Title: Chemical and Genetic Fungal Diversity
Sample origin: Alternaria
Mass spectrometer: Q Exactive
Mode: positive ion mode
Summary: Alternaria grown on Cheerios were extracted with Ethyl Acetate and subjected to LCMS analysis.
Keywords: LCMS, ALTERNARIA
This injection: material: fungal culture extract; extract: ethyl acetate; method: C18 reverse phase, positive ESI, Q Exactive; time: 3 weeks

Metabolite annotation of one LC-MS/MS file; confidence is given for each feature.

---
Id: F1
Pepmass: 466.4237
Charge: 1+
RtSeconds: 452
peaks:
  62.060: 0.20  # C2H8NO+
  81.070: 0.06  # C6H9+
  85.065: 0.08  # C5H9O+
  102.091: 0.20  # C5H12NO+
  309.278: 0.43  # C20H37O2+
  326.304: 0.12  # C20H40NO2+
  366.336: 0.75  # C23H44NO2+
  367.338: 0.11
  425.213: 0.13
  466.424: 1.00  # C29H56NO3+ precursor
-> Likely formula C29H55NO3 ([M+H]+, ion C29H56NO3+). Estimated probability 0.91.
Structure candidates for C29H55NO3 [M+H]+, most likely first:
  CCCCCCCCC=CCCCCCCCC(=O)OCCN1C(C)(C)CC(O)CC1(C)C (in silico) 0.18
  other 0.82

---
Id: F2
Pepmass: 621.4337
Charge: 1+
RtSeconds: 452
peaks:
  71.085: 1.00  # C5H11+
  99.080: 0.86  # C6H11O+
  137.059: 0.86  # C8H9O2+
  229.158: 0.60  # C16H21O+
  285.221: 0.53  # C20H29O+
  293.210: 0.86  # C18H29O3+
  399.288: 0.80  # C26H39O3+
  417.299: 0.51  # C26H41O4+
  585.413: 0.87  # C36H57O6+
  603.425: 0.51  # C36H59O7+
-> Ion formula probably C36H61O8+. Another ion of the same compound would help confirm this. Estimated probability 0.58.

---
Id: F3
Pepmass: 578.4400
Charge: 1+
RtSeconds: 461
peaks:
  67.054: 0.10  # C5H7+
  69.070: 0.08  # C5H9+
  81.070: 0.25  # C6H9+
  95.085: 0.14  # C7H11+
  102.091: 0.37  # C5H12NO+
  123.117: 0.36  # C9H15+
  307.262: 0.22  # C20H35O2+
  364.320: 1.00  # C23H42NO2+
  365.323: 0.13
  578.440: 0.53  # C34H60NO6+ precursor
-> Ion formula probably C34H60NO6+. Estimated probability 0.51.

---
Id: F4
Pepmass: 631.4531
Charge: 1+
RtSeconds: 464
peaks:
  81.070: 0.02  # C6H9+
  317.208: 0.05  # C18H30NaO3+
  319.223: 0.07  # C18H32NaO3+
  333.202: 0.02  # C18H30NaO4+
  335.218: 0.43  # C18H32NaO4+
  336.222: 0.06
  353.229: 0.07  # C18H34NaO5+
  613.441: 0.22  # C36H62NaO6+
  614.444: 0.04
  631.453: 1.00  # C36H64NaO7+ precursor
-> Likely formula C36H64O7 ([M+Na]+, ion C36H64NaO7+). Estimated probability 0.91.

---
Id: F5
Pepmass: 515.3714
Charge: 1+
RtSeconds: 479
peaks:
  67.054: 0.20  # C5H7+
  81.070: 0.49  # C6H9+
  95.085: 0.41  # C7H11+
  107.085: 0.14  # C8H11+
  109.065: 0.58  # C7H9O+
  109.101: 0.16  # C8H13+
  137.059: 1.00  # C8H9O2+
  165.127: 0.43  # C11H17O+
  275.200: 0.23  # C18H27O2+
  293.210: 0.91  # C18H29O3+
-> Ion formula probably C32H51O5+. Estimated probability 0.85.

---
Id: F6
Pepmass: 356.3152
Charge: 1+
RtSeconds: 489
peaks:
  57.070: 0.12  # C4H9+
  69.070: 0.12  # C5H9+
  71.085: 0.10  # C5H11+
  72.081: 1.00  # C4H10N+
  81.070: 0.13  # C6H9+
  90.055: 0.64  # C3H8NO2+
  95.085: 0.16  # C7H11+
  118.086: 0.81  # C5H12NO2+
  315.231: 0.62
  338.305: 0.12  # C21H40NO2+
-> Likely formula C21H41NO3 ([M+H]+, ion C21H42NO3+). Class: Carboxylic acids and derivatives. Estimated probability 0.98.

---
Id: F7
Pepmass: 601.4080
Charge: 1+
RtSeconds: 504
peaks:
  67.054: 0.31  # C5H7+
  69.070: 0.22  # C5H9+
  81.070: 0.49  # C6H9+
  95.085: 0.36  # C7H11+
  109.065: 0.25  # C7H9O+
  137.059: 0.69  # C8H9O2+
  165.127: 0.27  # C11H17O+
  291.195: 0.29  # C18H27O3+
  293.211: 1.00  # C18H29O3+
  413.304: 0.28  # C27H41O3+
-> Ion formula probably C36H57O7+. Estimated probability 0.56.

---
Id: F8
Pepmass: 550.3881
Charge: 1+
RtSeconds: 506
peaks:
  57.069: 0.09  # C4H9+
  69.069: 0.22
  81.068: 0.07
  83.084: 0.10
  95.084: 0.09
  157.101: 0.21  # C12H13+
  159.117: 0.22  # C12H15+
  377.319: 1.00  # C28H41+
  378.323: 0.16
  395.330: 0.08  # C28H43O+
-> Likely formula C35H48O4 ([M+NH4]+, ion C35H52NO4+). Estimated probability 0.98.

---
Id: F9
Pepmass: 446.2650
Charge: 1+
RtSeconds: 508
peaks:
  69.070: 0.17  # C5H9+
  81.070: 0.09  # C6H9+
  83.085: 0.09  # C6H11+
  95.085: 0.07  # C7H11+
  143.070: 0.09  # C7H11O3+
  161.132: 0.08  # C12H17+
  253.194: 0.17  # C19H25+
  285.220: 0.17  # C20H29O+
  427.326: 0.07
  446.266: 1.00  # C27H37NNaO3+ precursor
-> The ion is C27H37NNaO3+. Another ion of the same compound would help confirm this. Estimated probability 0.93.

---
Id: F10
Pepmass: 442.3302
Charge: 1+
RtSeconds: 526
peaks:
  60.045: 0.16  # C2H6NO+
  69.070: 0.48  # C5H9+
  81.070: 0.29  # C6H9+
  83.085: 0.16  # C6H11+
  97.065: 0.16  # C6H9O+
  108.081: 0.46  # C7H10N+
  168.101: 0.15  # C9H14NO2+
  222.112: 0.19  # C12H16NO3+
  382.309: 0.13  # C26H40NO+
  442.332: 1.00  # C28H44NO3+ precursor
-> The ion is C28H44NO3+. Estimated probability 0.97.

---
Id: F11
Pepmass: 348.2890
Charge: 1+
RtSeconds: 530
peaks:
  57.070: 0.17  # C4H9+
  71.085: 0.14  # C5H11+
  81.070: 0.10  # C6H9+
  83.085: 0.07  # C6H11+
  85.101: 0.09  # C6H13+
  95.085: 0.13  # C7H11+
  109.101: 0.12  # C8H13+
  110.060: 1.00  # C6H8NO+
  303.158: 0.07
  348.289: 0.68  # C22H38NO2+ precursor
-> The ion is C22H38NO2+. Estimated probability 0.99.

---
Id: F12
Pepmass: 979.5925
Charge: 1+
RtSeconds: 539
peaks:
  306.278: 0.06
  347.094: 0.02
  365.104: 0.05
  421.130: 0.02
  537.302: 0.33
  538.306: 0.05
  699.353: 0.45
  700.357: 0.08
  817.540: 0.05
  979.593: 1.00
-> Not annotated.

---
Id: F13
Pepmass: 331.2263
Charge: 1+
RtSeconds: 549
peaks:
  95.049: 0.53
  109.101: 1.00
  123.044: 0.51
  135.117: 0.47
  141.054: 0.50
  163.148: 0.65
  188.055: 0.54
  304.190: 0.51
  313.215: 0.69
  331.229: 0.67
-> Unknown.

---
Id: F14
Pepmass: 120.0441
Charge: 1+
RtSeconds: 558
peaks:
  65.039: 0.06  # C5H5+
  92.049: 0.60  # C6H6N+
  120.044: 1.00  # C7H6NO+ precursor
-> The ion is C7H6NO+. Estimated probability 1.00.

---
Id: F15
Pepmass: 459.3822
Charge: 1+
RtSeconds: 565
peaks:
  79.054: 0.17  # C6H7+
  81.070: 0.17  # C6H9+
  93.070: 0.23  # C7H9+
  107.085: 0.13  # C8H11+
  109.065: 0.60  # C7H9O+
  121.101: 0.16
  137.059: 1.00  # C8H9O2+
  163.111: 0.29  # C11H15O+
  273.184: 0.14  # C18H25O2+
  459.382: 0.27  # C30H51O3+ precursor
-> The ion is C30H51O3+. Estimated probability 0.94.

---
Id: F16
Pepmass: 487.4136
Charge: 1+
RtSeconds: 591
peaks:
  79.054: 0.20  # C6H7+
  81.070: 0.19  # C6H9+
  93.070: 0.22  # C7H9+
  107.085: 0.14  # C8H11+
  109.065: 0.69  # C7H9O+
  121.101: 0.19
  137.059: 1.00  # C8H9O2+
  163.111: 0.29  # C11H15O+
  273.184: 0.13  # C18H25O2+
  487.415: 0.23  # C32H55O3+ precursor
-> Level 4: C32H54O3 | [M+H]+.

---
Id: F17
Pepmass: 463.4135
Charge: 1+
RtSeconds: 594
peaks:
  57.070: 0.24  # C4H9+
  69.070: 0.22  # C5H9+
  83.085: 0.43  # C6H11+
  109.065: 0.76  # C7H9O+
  137.060: 1.00  # C8H9O2+
  153.054: 0.21  # C8H9O3+
  165.091: 0.25  # C10H13O2+
  167.143: 0.70  # C11H19O+
  277.215: 0.68  # C18H29O2+
  295.226: 0.27  # C18H31O3+
-> Ion formula probably C30H55O3+. Estimated probability 0.87.

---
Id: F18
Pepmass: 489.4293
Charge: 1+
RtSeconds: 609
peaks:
  81.033: 0.12  # C5H5O+
  81.070: 0.18  # C6H9+
  83.085: 0.12  # C6H11+
  95.049: 0.15  # C6H7O+
  109.065: 0.65  # C7H9O+
  137.059: 1.00  # C8H9O2+
  165.127: 0.36  # C11H17O+
  275.200: 0.17  # C18H27O2+
  293.210: 0.09  # C18H29O3+
  489.429: 0.23  # C32H57O3+ precursor
-> Ion formula probably C32H57O3+. Another ion of the same compound would help confirm this. Estimated probability 0.65.

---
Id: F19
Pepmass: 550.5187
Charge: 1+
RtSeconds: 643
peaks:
  57.070: 0.08  # C4H9+
  71.086: 0.08  # C5H11+
  81.070: 0.10  # C6H9+
  95.085: 0.08  # C7H11+
  96.081: 0.07  # C6H10N+
  256.263: 0.24  # C16H34NO+
  259.242: 0.07  # C19H31+
  276.268: 1.00  # C19H34N+
  294.279: 0.08  # C19H36NO+
  532.508: 0.08  # C35H66NO2+
-> Lipid Cer 35:2;O2 (C35H67NO3, [M+H]+); chains and positions are not fixed. Estimated probability 0.92.

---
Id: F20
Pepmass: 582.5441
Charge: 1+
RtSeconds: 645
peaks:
  60.045: 1.00  # C2H6NO+
  81.070: 0.14  # C6H9+
  95.085: 0.17  # C7H11+
  262.252: 0.37  # C18H32N+
  280.263: 0.34  # C18H34NO+
  282.277: 0.10
  284.294: 0.15  # C18H38NO+
  298.274: 0.28  # C18H36NO2+
  316.284: 0.11  # C18H38NO3+
  564.533: 0.39  # C36H70NO3+
-> The ion is C36H72NO4+. Estimated probability 1.00.

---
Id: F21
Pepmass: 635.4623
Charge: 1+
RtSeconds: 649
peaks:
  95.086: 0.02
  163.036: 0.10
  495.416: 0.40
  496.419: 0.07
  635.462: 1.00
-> No confident match or formula.

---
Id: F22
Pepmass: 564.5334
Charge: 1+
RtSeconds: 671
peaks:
  93.070: 0.05  # C7H9+
  94.065: 0.07  # C6H8N+
  95.085: 0.05  # C7H11+
  250.252: 0.05  # C17H32N+
  252.268: 0.09  # C17H34N+
  262.252: 1.00  # C18H32N+
  263.255: 0.08
  264.268: 0.35  # C18H34N+
  280.262: 0.11  # C18H34NO+
  546.523: 0.09  # C36H68NO2+
-> Lipid: Cer 36:2;O2 (C36H69NO3, [M+H]+).
